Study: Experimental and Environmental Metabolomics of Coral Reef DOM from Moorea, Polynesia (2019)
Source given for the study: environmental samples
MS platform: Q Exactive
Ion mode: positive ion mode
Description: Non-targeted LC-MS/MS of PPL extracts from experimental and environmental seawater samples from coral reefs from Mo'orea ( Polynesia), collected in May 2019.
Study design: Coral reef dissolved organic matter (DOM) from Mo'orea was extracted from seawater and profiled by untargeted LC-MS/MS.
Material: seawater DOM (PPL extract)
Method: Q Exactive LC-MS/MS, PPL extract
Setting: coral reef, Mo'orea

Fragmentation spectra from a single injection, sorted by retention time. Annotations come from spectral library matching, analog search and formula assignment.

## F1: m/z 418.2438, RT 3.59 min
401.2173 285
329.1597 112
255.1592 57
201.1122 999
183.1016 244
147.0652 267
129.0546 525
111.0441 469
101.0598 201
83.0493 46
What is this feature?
C20H32O8, [M+NH4]+: (AA-BD)2 cylic or an isomer (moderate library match). O=C1CCCCC(=O)OCCCCOC(=O)CCCCC(=O)OCCCCO1.
Peak formulas, by exact mass: m/z 83.0493 C5H7O+; m/z 101.0598 C5H9O2+; m/z 111.0441 C6H7O2+; m/z 129.0546 C6H9O3+; m/z 147.0652 C6H11O4+; m/z 183.1016 C10H15O3+; m/z 201.1122 C10H17O4+; m/z 255.1592 C14H23O4+; m/z 401.2173 C20H33O8+ loss of NH3

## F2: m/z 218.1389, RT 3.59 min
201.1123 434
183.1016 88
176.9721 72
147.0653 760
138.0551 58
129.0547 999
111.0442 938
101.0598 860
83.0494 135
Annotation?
Composition C10H20NO4+; not identified further.
Peak formulas, by exact mass: m/z 83.0494 C5H7O+; m/z 101.0598 C5H9O2+; m/z 111.0442 C6H7O2+; m/z 129.0547 C6H9O3+ loss of C4H11NO; m/z 147.0653 C6H11O4+ loss of C4H9N; m/z 183.1016 C10H15O3+ loss of H2O + NH3; m/z 201.1123 C10H17O4+ loss of NH3

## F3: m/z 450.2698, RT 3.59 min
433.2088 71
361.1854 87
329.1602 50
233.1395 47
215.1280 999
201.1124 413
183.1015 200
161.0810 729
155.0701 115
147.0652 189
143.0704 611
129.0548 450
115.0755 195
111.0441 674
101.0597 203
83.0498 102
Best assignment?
Likely formula C21H36O9 ([M+NH4]+, ion C21H40NO9+).
Peak formulas, by exact mass: m/z 83.0498 C5H7O+; m/z 101.0597 C5H9O2+; m/z 111.0441 C6H7O2+; m/z 115.0755 C6H11O2+; m/z 129.0548 C6H9O3+; m/z 143.0704 C7H11O3+; m/z 147.0652 C6H11O4+; m/z 155.0701 C8H11O3+; m/z 161.0810 C7H13O4+; m/z 183.1015 C10H15O3+; m/z 201.1124 C10H17O4+; m/z 215.1280 C11H19O4+; m/z 233.1395 C11H21O5+; m/z 361.1854 C17H29O8+ loss of C4H11NO

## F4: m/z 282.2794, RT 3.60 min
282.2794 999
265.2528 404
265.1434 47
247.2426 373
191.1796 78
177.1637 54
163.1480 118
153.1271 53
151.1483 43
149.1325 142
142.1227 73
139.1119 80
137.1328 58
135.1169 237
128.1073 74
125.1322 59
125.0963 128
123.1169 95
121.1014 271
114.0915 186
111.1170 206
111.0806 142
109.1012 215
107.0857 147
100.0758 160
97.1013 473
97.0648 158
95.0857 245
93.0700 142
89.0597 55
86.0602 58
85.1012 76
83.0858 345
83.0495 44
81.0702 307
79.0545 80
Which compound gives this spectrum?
Lipid FA 18:1 amide (C18H35NO, [M+H]+), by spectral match. Compound class: fatty acid amide.
Peak formulas, by exact mass: m/z 81.0702 C6H9+; m/z 83.0495 C5H7O+; m/z 83.0858 C6H11+; m/z 85.1012 C6H13+; m/z 86.0602 C4H8NO+; m/z 93.0700 C7H9+; m/z 95.0857 C7H11+; m/z 97.0648 C6H9O+; m/z 97.1013 C7H13+; m/z 100.0758 C5H10NO+; m/z 107.0857 C8H11+; m/z 109.1012 C8H13+; m/z 111.0806 C7H11O+; m/z 111.1170 C8H15+; m/z 114.0915 C6H12NO+; m/z 121.1014 C9H13+; m/z 123.1169 C9H15+; m/z 125.0963 C8H13O+; m/z 125.1322 C9H17+; m/z 128.1073 C7H14NO+; m/z 135.1169 C10H15+; m/z 137.1328 C10H17+; m/z 139.1119 C9H15O+; m/z 142.1227 C8H16NO+; m/z 149.1325 C11H17+; m/z 151.1483 C11H19+; m/z 153.1271 C10H17O+; m/z 247.2426 C18H31+ loss of H2O + NH3; m/z 265.2528 C18H33O+ loss of NH3; m/z 282.2794 C18H36NO+ precursor

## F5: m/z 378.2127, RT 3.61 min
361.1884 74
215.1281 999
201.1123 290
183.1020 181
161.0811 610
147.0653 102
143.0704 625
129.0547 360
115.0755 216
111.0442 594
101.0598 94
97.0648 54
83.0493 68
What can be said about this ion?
Likely formula C17H28O8 ([M+NH4]+, ion C17H32NO8+). Likely class: Carboxylic acids and derivatives.
Peak formulas, by exact mass: m/z 83.0493 C5H7O+; m/z 97.0648 C6H9O+; m/z 101.0598 C5H9O2+; m/z 111.0442 C6H7O2+; m/z 115.0755 C6H11O2+; m/z 129.0547 C6H9O3+; m/z 143.0704 C7H11O3+; m/z 147.0653 C6H11O4+; m/z 161.0811 C7H13O4+; m/z 183.1020 C10H15O3+; m/z 201.1123 C10H17O4+; m/z 215.1281 C11H19O4+
Ranked candidates for C17H28O8 [M+NH4]+: COC(=O)CCCCC(=O)OCCCCOC(=O)CCCCC(=O)O (in silico): 7%; O=C(O)CCCCCC(=O)OCCCCOC(=O)CCCCC(=O)O (in silico): 4%; other: 89%

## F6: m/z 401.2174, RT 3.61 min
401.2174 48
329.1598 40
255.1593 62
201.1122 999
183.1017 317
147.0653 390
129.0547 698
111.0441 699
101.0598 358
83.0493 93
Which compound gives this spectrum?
Composition C20H33O8+; not identified further. Likely class: Carboxylic acids and derivatives.
Peak formulas, by exact mass: m/z 83.0493 C5H7O+; m/z 101.0598 C5H9O2+; m/z 111.0441 C6H7O2+; m/z 129.0547 C6H9O3+; m/z 147.0653 C6H11O4+; m/z 183.1017 C10H15O3+; m/z 201.1122 C10H17O4+; m/z 255.1593 C14H23O4+; m/z 329.1598 C16H25O7+ loss of C4H8O; m/z 401.2174 C20H33O8+ precursor

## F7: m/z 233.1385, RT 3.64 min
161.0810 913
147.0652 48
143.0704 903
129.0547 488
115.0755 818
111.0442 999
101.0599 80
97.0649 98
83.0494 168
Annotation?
Likely formula C11H20O5 ([M+H]+, ion C11H21O5+).
Peak formulas, by exact mass: m/z 83.0494 C5H7O+; m/z 97.0649 C6H9O+; m/z 101.0599 C5H9O2+; m/z 111.0442 C6H7O2+; m/z 115.0755 C6H11O2+; m/z 129.0547 C6H9O3+; m/z 143.0704 C7H11O3+ loss of C4H10O2; m/z 147.0652 C6H11O4+ loss of C5H10O; m/z 161.0810 C7H13O4+ loss of C4H8O
Ranked candidates for C11H20O5 [M+H]+: 6-O-(4-hydroxybutyl) 1-O-methyl hexanedioate, COC(=O)CCCCC(=O)OCCCCO: 15%; 7-(4-hydroxybutoxy)-7-oxoheptanoic acid, O=C(O)CCCCCC(=O)OCCCCO: 15%; neopentyl glycol adipate, CC(C)(CO)COC(=O)CCCCC(=O)O: 3%; other: 67%

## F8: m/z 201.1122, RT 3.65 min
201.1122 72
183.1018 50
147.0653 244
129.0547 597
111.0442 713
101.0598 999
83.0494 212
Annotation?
Composition C10H17O4+; not identified further. May be an in-source fragment.
Peak formulas, by exact mass: m/z 83.0494 C5H7O+; m/z 101.0598 C5H9O2+; m/z 111.0442 C6H7O2+ loss of C4H10O2; m/z 129.0547 C6H9O3+ loss of C4H8O; m/z 147.0653 C6H11O4+ loss of C4H6; m/z 183.1018 C10H15O3+ loss of H2O; m/z 201.1122 C10H17O4+ precursor

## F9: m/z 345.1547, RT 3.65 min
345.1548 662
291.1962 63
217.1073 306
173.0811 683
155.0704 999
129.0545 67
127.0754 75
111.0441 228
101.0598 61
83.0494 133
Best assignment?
Composition C16H25O8+; not identified further. May be an in-source fragment.
Peak formulas, by exact mass: m/z 83.0494 C5H7O+; m/z 101.0598 C5H9O2+; m/z 111.0441 C6H7O2+; m/z 127.0754 C7H11O2+; m/z 129.0545 C6H9O3+; m/z 155.0704 C8H11O3+; m/z 173.0811 C8H13O4+; m/z 217.1073 C10H17O5+; m/z 345.1548 C16H25O8+ precursor

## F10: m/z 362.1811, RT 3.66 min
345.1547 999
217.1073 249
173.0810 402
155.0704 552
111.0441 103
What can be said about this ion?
Likely formula C16H24O8 ([M+NH4]+, ion C16H28NO8+). Likely class: Carboxylic acids and derivatives.
Peak formulas, by exact mass: m/z 111.0441 C6H7O2+; m/z 155.0704 C8H11O3+; m/z 173.0810 C8H13O4+; m/z 217.1073 C10H17O5+; m/z 345.1547 C16H25O8+ loss of NH3
Ranked candidates for C16H24O8 [M+NH4]+: 1,4,11,14-tetraoxacycloicosane-5,10,15,20-tetrone, O=C1CCCCC(=O)OCCOC(=O)CCCCC(=O)OCCO1: 44%; 1,6,11,16-tetraoxacycloicosane-2,5,12,15-tetrone, O=C1CCC(=O)OCCCCOC(=O)CCC(=O)OCCCCO1: 3%; other: 53%

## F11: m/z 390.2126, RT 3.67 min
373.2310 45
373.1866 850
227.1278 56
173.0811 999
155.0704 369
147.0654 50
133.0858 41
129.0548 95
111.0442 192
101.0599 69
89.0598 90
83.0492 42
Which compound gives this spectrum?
Likely formula C18H28O8 ([M+NH4]+, ion C18H32NO8+).
Peak formulas, by exact mass: m/z 83.0492 C5H7O+; m/z 89.0598 C4H9O2+; m/z 101.0599 C5H9O2+; m/z 111.0442 C6H7O2+; m/z 129.0548 C6H9O3+; m/z 133.0858 C6H13O3+; m/z 147.0654 C6H11O4+; m/z 155.0704 C8H11O3+; m/z 173.0811 C8H13O4+; m/z 227.1278 C12H19O4+; m/z 373.1866 C18H29O8+ loss of NH3

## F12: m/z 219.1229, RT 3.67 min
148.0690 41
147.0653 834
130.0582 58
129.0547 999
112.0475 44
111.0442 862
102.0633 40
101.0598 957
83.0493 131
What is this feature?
Likely formula C10H18O5 ([M+H]+, ion C10H19O5+).
Peak formulas, by exact mass: m/z 83.0493 C5H7O+; m/z 101.0598 C5H9O2+; m/z 111.0442 C6H7O2+; m/z 129.0547 C6H9O3+ loss of C4H10O2; m/z 147.0653 C6H11O4+ loss of C4H8O
Ranked candidates for C10H18O5 [M+H]+: 6-(2-hydroxybutoxy)-6-oxohexanoic acid, CCC(O)COC(=O)CCCCC(=O)O: 7%; 6-(3-hydroxybutoxy)-6-oxohexanoic acid, CC(O)CCOC(=O)CCCCC(=O)O: 6%; AA-BD linear, O=C(O)CCCCC(=O)OCCCCO: 5%; other: 82%
